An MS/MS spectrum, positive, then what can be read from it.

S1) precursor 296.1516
strong (>30%): 165.0546 [C9H9O3+]
medium (5-30%): 114.9879 123.0444 [C7H7O2+] 132.1011 [C6H14NO2+] 137.0559 139.0840 165.9137 166.0584 183.9204 210.9229 231.9230 240.9511 277.1415
weak (<5%): 231.1485
Result: Ion C15H22NO5+, likely [M+H]+ of C15H21NO5; structure open. Estimated probability 0.90. It comes off at 8.2 min.

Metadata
Species named by the depositors: Colostethus panamansis
Instrument: maXis
Sample metadata: medium: R2A broth; setting: ventral skin; extract: ethyl acetate
Title: 3D molecular cartography of the Panamanian rocket frog Colostethus panamansis (Dendrobatidae)
